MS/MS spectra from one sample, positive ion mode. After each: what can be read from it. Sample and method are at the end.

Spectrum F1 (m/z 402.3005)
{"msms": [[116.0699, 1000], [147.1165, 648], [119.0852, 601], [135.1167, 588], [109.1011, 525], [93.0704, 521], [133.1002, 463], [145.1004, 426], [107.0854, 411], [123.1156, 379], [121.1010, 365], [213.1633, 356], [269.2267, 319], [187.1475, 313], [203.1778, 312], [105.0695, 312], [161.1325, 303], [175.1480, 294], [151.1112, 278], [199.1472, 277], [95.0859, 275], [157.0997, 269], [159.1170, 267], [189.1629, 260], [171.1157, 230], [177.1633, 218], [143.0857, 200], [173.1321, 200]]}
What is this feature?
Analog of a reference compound (CC12CCC(O)CC1=CCC1C2CCC2(C)C1CCC2N1CCCC1C(=O)O); mass difference +14.0157, +CH2. Formula C25H39NO3, [M+H]+. Reads as one more CH2 (methylated form or homolog). The scaffold is a hypothesis. Observed at 6.3 min.
Assigned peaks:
- 269.2267 C20H29+ loss of C5H11NO3
- 213.1633 C16H21+ loss of C9H19NO3
- 199.1472 C15H19+
- 189.1629 C14H21+
- 187.1475 C14H19+
- 175.1480 C13H19+
- 173.1321 C13H17+
- 171.1157 C13H15+
- 161.1325 C12H17+
- 159.1170 C12H15+
- 157.0997 C12H13+
- 147.1165 C11H15+
- 145.1004 C11H13+
- 143.0857 C11H11+
- 135.1167 C10H15+
- 133.1002 C10H13+
- 123.1156 C9H15+
- 121.1010 C9H13+
- 119.0852 C9H11+
- 116.0699 C5H10NO2+
- 109.1011 C8H13+
- 107.0854 C8H11+
- 105.0695 C8H9+
- 95.0859 C7H11+
- 93.0704 C7H9+

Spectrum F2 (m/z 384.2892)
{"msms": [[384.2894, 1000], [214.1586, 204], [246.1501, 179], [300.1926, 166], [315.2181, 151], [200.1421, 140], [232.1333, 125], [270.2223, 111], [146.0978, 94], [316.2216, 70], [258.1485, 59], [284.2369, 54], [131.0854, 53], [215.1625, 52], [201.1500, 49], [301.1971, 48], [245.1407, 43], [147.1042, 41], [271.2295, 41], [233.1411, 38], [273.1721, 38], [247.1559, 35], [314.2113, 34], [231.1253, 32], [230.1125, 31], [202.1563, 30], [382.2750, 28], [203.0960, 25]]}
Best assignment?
Ion formula C25H38NO2+; adduct and structure open. This ion alone may not settle the call. (p = 0.94). Observed at 6.4 min.
Assigned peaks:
- 384.2894 precursor
- 314.2113 C20H28NO2+ loss of C5H10
- 300.1926 C19H26NO2+ loss of C6H12
- 284.2369 C20H30N+ loss of C5H8O2
- 270.2223 C19H28N+ loss of C6H10O2
- 258.1485 C16H20NO2+ loss of C9H18
- 232.1333 C14H18NO2+ loss of C11H20
- 214.1586 C15H20N+ loss of C10H18O2
- 200.1421 C14H18N+ loss of C11H20O2
- 131.0854 C10H11+

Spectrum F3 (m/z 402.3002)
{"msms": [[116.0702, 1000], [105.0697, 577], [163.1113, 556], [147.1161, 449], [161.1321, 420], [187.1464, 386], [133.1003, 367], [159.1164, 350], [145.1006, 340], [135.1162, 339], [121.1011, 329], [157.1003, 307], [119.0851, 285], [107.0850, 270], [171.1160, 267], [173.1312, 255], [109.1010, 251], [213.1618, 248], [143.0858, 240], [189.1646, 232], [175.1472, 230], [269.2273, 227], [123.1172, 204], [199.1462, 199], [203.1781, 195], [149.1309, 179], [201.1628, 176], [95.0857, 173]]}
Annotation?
Level 3: related to the [M+H]+ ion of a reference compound, CC12CCC(O)CC1=CCC1C2CCC2(C)C1CCC2N1CCCC1C(=O)O, with +CH2 (+14.0157 Da). That gives C25H39NO3 ([M+H]+). Reads as one more CH2 (methylated form or homolog). The formula is firmer than the structure. Observed at 6.5 min.
Assigned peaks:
- 269.2273 C20H29+ loss of C5H11NO3
- 213.1618 C16H21+ loss of C9H19NO3
- 201.1628 C15H21+
- 199.1462 C15H19+
- 189.1646 C14H21+
- 187.1464 C14H19+
- 175.1472 C13H19+
- 173.1312 C13H17+
- 171.1160 C13H15+
- 163.1113 C11H15O+
- 161.1321 C12H17+
- 159.1164 C12H15+
- 157.1003 C12H13+
- 149.1309 C11H17+
- 147.1161 C11H15+
- 145.1006 C11H13+
- 143.0858 C11H11+
- 135.1162 C10H15+
- 133.1003 C10H13+
- 123.1172 C9H15+
- 121.1011 C9H13+
- 119.0851 C9H11+
- 116.0702 C5H10NO2+
- 109.1010 C8H13+
- 107.0850 C8H11+
- 105.0697 C8H9+
- 95.0857 C7H11+

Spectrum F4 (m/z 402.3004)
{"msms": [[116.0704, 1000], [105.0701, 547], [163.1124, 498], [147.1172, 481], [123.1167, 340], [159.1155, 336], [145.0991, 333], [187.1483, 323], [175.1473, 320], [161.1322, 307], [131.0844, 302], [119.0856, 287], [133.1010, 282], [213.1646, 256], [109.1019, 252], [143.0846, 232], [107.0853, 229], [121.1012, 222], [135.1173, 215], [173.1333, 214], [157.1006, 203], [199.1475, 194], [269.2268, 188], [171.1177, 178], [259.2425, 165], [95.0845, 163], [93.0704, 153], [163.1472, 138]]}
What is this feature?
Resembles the [M+H]+ spectrum of a known compound (CC12CCC(O)CC1=CCC1C2CCC2(C)C1CCC2N1CCCC1C(=O)O, m/z 388.2846); the precursor differs by +CH2. Likely C25H39NO3, observed as [M+H]+. Suggests one more CH2 (methylated form or homolog). The formula is firmer than the structure. Observed at 6.5 min.
Assigned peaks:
- 269.2268 C20H29+ loss of C5H11NO3
- 213.1646 C16H21+ loss of C9H19NO3
- 199.1475 C15H19+
- 187.1483 C14H19+
- 175.1473 C13H19+
- 173.1333 C13H17+
- 163.1472 C12H19+
- 163.1124 C11H15O+
- 161.1322 C12H17+
- 159.1155 C12H15+
- 157.1006 C12H13+
- 147.1172 C11H15+
- 143.0846 C11H11+
- 135.1173 C10H15+
- 133.1010 C10H13+
- 131.0844 C10H11+
- 123.1167 C9H15+
- 121.1012 C9H13+
- 119.0856 C9H11+
- 116.0704 C5H10NO2+
- 109.1019 C8H13+
- 107.0853 C8H11+
- 105.0701 C8H9+
- 95.0845 C7H11+
- 93.0704 C7H9+

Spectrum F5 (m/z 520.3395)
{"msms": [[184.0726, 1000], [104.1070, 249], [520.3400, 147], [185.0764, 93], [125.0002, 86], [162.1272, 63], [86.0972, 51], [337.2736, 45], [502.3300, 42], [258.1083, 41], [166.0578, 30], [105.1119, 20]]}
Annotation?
[M+H]+ of LPC 18:2, C26H50NO7P (rule-based lipid annotation). Double-bond position and branching are not determined. Observed at 6.8 min.
Assigned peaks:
- 520.3400 precursor
- 502.3300 C26H49NO6P+ loss of H2O
- 337.2736 C21H37O3+ loss of C5H14NO4P
- 258.1083 C8H21NO6P+
- 184.0726 C5H15NO4P+
- 162.1272 C11H16N+
- 125.0002 C2H6O4P+
- 104.1070 C5H14NO+
- 86.0972 C5H12N+

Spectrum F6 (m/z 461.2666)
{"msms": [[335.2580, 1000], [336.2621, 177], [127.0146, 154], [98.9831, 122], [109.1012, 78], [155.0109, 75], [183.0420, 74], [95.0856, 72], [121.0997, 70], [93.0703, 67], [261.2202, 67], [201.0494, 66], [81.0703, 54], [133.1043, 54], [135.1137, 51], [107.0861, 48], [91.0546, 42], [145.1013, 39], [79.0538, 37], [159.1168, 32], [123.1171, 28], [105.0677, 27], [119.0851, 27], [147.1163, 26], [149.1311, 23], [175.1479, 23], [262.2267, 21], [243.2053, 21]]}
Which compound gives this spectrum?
C23H42O7P+; most likely C23H41O7P as [M+H]+. No structure assigned. (p = 1.00). Observed at 7.0 min.
Candidates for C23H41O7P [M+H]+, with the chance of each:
- CCC=CCC=CCC=CCCCCCCCC(=O)OCC(O)COP(=O)(O)OCC: 44%
- CCC=CCC=CCC=CCCCCCCCC(=O)OC(CO)COP(=O)(O)OCC (in silico): 4%
- none of these: 52%
Assigned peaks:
- 335.2580 C21H35O3+ loss of C2H7O4P
- 261.2202 C18H29O+
- 127.0146 C2H8O4P+
- 121.0997 C9H13+
- 109.1012 C8H13+
- 107.0861 C8H11+
- 98.9831 H4O4P+
- 95.0856 C7H11+
- 93.0703 C7H9+
- 91.0546 C7H7+
- 81.0703 C6H9+

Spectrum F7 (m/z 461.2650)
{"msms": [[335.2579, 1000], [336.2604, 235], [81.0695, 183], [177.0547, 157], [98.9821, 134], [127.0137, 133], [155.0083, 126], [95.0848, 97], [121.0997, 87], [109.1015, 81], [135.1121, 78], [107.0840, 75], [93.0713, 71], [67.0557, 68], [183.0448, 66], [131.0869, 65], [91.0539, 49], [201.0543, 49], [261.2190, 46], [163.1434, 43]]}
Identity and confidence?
C23H42O7P+; most likely C23H41O7P as [M+H]+. No structure assigned. (p = 0.98). Observed at 7.1 min.
Candidates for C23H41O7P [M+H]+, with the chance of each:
- CCC=CCC=CCC=CCCCCCCCC(=O)OCC(O)COP(=O)(O)OCC: 44%
- CCC=CCC=CCC=CCCCCCCCC(=O)OC(CO)COP(=O)(O)OCC (in silico): 4%
- none of these: 52%
Assigned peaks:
- 335.2579 C21H35O3+ loss of C2H7O4P
- 261.2190 C18H29O+
- 201.0543 C12H9O3+
- 183.0448 C12H7O2+
- 177.0547 C10H9O3+
- 127.0137 C2H8O4P+
- 121.0997 C9H13+
- 109.1015 C8H13+
- 107.0840 C8H11+
- 95.0848 C7H11+
- 91.0539 C7H7+
- 81.0695 C6H9+

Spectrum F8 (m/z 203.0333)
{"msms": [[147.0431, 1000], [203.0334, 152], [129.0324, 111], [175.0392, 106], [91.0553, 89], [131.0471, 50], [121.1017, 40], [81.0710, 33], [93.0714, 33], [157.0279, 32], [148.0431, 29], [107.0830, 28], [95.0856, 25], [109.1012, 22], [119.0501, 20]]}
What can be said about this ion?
C11H7O4+; most likely C11H6O4 as [M+H]+. No structure assigned. (p = 0.98). Observed at 7.7 min.
Assigned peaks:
- 203.0334 precursor
- 175.0392 C10H7O3+ loss of CO
- 147.0431 C9H7O2+ loss of C2O2
- 129.0324 C9H5O+ loss of C2H2O3

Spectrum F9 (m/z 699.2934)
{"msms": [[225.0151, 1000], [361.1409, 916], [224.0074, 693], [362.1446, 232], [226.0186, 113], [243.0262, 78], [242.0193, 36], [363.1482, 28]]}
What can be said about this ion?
Ion formula C42H44NaO8+; adduct and structure open. (p = 0.98). Observed at 7.7 min.
Assigned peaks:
- 225.0151 C11H6NaO4+

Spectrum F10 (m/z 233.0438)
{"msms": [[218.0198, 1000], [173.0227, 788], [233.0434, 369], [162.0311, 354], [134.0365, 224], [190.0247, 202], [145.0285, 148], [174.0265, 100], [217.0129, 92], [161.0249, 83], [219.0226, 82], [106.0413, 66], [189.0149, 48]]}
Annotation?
Ion formula C12H9O5+; adduct and structure open. Class: Coumarins and derivatives. (p = 1.00). Observed at 7.9 min.
Assigned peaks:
- 233.0434 precursor
- 145.0285 C9H5O2+ loss of C3H4O3

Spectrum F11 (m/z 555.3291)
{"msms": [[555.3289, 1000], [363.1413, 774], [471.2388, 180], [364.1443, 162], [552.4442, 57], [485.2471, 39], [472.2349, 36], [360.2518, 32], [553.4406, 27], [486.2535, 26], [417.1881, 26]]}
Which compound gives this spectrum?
No confident match or formula. Observed at 8.1 min.

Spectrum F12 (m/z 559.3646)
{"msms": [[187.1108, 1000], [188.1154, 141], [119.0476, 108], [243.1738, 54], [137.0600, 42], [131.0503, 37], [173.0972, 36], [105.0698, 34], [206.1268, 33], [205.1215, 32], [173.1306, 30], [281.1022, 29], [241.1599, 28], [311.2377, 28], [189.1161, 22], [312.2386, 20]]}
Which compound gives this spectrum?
Not annotated. Observed at 8.5 min.

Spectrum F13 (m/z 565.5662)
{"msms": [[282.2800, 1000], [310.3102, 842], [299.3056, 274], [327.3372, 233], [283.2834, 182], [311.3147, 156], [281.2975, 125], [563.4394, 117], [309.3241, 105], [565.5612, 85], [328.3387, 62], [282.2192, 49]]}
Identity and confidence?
C36H73N2O2+; most likely C36H72N2O2 as [M+H]+. No structure assigned. Class: Fatty Acyls. (p = 0.99). Observed at 8.9 min.
Candidates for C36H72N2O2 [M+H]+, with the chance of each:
- N-[2-(hexadecanoylamino)ethyl]octadecanamide, CCCCCCCCCCCCCCCCCC(=O)NCCNC(=O)CCCCCCCCCCCCCCC: 52%
- none of these: 48%
Assigned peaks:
- 565.5612 precursor
- 327.3372 C20H43N2O+
- 310.3102 C20H40NO+
- 309.3241 C20H41N2+
- 299.3056 C18H39N2O+
- 282.2800 C18H36NO+

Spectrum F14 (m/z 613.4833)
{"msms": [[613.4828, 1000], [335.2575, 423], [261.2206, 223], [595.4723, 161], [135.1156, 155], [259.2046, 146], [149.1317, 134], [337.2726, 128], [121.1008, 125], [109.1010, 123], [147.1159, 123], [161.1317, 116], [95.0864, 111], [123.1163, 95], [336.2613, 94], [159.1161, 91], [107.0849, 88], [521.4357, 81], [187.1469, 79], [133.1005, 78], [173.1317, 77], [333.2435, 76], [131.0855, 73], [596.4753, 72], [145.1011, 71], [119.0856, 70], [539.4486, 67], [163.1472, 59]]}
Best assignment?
C39H65O5+; most likely C39H64O5 as [M+H]+. No structure assigned. (p = 0.95). Observed at 9.6 min.
Assigned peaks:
- 613.4828 precursor
- 595.4723 C39H63O4+ loss of H2O
- 521.4357 C36H57O2+ loss of C3H8O3
- 337.2726 C21H37O3+
- 335.2575 C21H35O3+
- 333.2435 C21H33O3+
- 261.2206 C18H29O+
- 259.2046 C18H27O+
- 187.1469 C14H19+
- 173.1317 C13H17+
- 163.1472 C12H19+
- 161.1317 C12H17+
- 159.1161 C12H15+
- 149.1317 C11H17+
- 147.1159 C11H15+
- 145.1011 C11H13+
- 135.1156 C10H15+
- 133.1005 C10H13+
- 131.0855 C10H11+
- 123.1163 C9H15+
- 121.1008 C9H13+
- 119.0856 C9H11+
- 109.1010 C8H13+
- 107.0849 C8H11+
- 95.0864 C7H11+

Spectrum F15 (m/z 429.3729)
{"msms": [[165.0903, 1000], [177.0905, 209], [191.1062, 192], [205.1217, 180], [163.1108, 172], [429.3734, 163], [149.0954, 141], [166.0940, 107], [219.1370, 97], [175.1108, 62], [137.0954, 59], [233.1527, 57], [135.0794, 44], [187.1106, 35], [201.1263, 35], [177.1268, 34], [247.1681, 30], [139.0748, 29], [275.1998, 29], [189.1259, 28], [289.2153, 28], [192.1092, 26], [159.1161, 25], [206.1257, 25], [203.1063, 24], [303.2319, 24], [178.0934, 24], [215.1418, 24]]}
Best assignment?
Ion formula C29H49O2+; adduct and structure open. (p = 0.99). Observed at 10.6 min.
Assigned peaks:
- 429.3734 precursor
- 233.1527 C15H21O2+ loss of C14H28
- 219.1370 C14H19O2+
- 205.1217 C13H17O2+
- 191.1062 C12H15O2+
- 177.0905 C11H13O2+
- 175.1108 C12H15O+
- 165.0903 C10H13O2+
- 163.1108 C11H15O+
- 149.0954 C10H13O+
- 137.0954 C9H13O+
- 135.0794 C9H11O+

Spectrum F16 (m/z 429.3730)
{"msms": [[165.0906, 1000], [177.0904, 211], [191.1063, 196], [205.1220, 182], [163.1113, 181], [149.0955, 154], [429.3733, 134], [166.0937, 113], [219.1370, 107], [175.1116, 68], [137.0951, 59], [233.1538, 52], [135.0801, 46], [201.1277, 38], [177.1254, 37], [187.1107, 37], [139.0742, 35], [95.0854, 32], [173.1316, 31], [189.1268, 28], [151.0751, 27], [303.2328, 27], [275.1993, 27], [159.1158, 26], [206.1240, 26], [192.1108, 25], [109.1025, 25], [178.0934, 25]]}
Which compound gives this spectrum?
Ion formula C29H49O2+; adduct and structure open. (p = 0.99). Observed at 10.7 min.
Candidates, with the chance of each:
- Cc1c(C)c2c(c(C)c1O)C=CC(C)(CCCC(C)CCCC(C)CCCC(C)C)O2 as [M+H]+: 12%
- Tocopherylquinone, CC1=C(C)C(=O)C(CCC(C)(O)CCCC(C)CCCC(C)CCCC(C)C)=C(C)C1=O as [M+H-H2O]+: 9%
- Cc1c(C)c2c(c(C)c1O)CCC(C)(CCCC(C)CCCC(C)CCCC(C)(C)O)O2 as [M+H-H2O]+: 4%
- 13-hydroxy-alpha-tocopherol, Cc1c(C)c2c(c(C)c1O)CCC(C)(CCCC(C)CCCC(C)CCCC(C)CO)O2 as [M+H-H2O]+: 3%
- none of these: 72%
Assigned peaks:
- 429.3733 precursor
- 233.1538 C15H21O2+ loss of C14H28
- 219.1370 C14H19O2+
- 205.1220 C13H17O2+
- 191.1063 C12H15O2+
- 177.0904 C11H13O2+
- 175.1116 C12H15O+
- 165.0906 C10H13O2+
- 163.1113 C11H15O+
- 149.0955 C10H13O+
- 137.0951 C9H13O+
- 135.0801 C9H11O+

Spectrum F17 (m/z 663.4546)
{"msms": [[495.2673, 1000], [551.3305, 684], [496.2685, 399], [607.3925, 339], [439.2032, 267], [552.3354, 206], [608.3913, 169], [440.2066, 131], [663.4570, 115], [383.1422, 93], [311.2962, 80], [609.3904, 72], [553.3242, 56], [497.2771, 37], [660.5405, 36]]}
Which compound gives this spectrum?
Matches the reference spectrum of Tris(2,4-di-tert-butylphenyl)phosphate. Formula C42H63O4P, ion [M+H]+, structure CC(C)(C)c1ccc(OP(=O)(Oc2ccc(C(C)(C)C)cc2C(C)(C)C)Oc2ccc(C(C)(C)C)cc2C(C)(C)C)c(C(C)(C)C)c1. Observed at 11.8 min.
Assigned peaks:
- 663.4570 precursor
- 607.3925 C38H56O4P+ loss of C4H8
- 551.3305 C34H48O4P+ loss of C8H16
- 497.2771 C30H42O4P+ loss of C12H22
- 495.2673 C30H40O4P+ loss of C12H24
- 439.2032 C26H32O4P+
- 383.1422 C22H24O4P+

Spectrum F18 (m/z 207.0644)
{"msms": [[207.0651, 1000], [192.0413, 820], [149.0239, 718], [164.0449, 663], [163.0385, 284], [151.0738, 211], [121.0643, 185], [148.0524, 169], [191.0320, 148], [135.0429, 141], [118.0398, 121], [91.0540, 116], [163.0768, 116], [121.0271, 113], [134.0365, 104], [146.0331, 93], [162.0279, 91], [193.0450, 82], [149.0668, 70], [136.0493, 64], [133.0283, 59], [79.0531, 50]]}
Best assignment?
Citropten, C11H10O4, [M+H]+, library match (level 2). SMILES COc1cc(OC)c2ccc(=O)oc2c1. Observed at 13.6 min.
Assigned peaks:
- 207.0651 precursor
- 191.0320 C10H7O4+ loss of CH4
- 163.0385 C9H7O3+ loss of C2H4O
- 151.0738 C9H11O2+ loss of C2O2
- 149.0239 C8H5O3+ loss of C3H6O
- 135.0429 C8H7O2+ loss of C3H4O2
- 133.0283 C8H5O2+ loss of C3H6O2
- 121.0643 C8H9O+ loss of C3H2O3
- 121.0271 C7H5O2+ loss of C4H6O2

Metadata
Source given for the study: food metagenome
Instrument: maXis
Preparation in this study: Standard ethanol extraction of food; C18 reversed-phase UHPLC, Bruker maXis Impact QTOF, positive polarity LC-MS/MS.
Study design: Untargeted LC-MS/MS profiling of many fruit, vegetable and mixed food items from the Global FoodOmics project, each extracted with ethanol. The design is a catalogue of different foods, with blanks and standard mixes.
Sample metadata: extract: ethanol; method: C18 UHPLC, positive mode, maXis Impact; material: Lemon_peel
Title: GFOP - Food - plate26 fruit/veg mixed
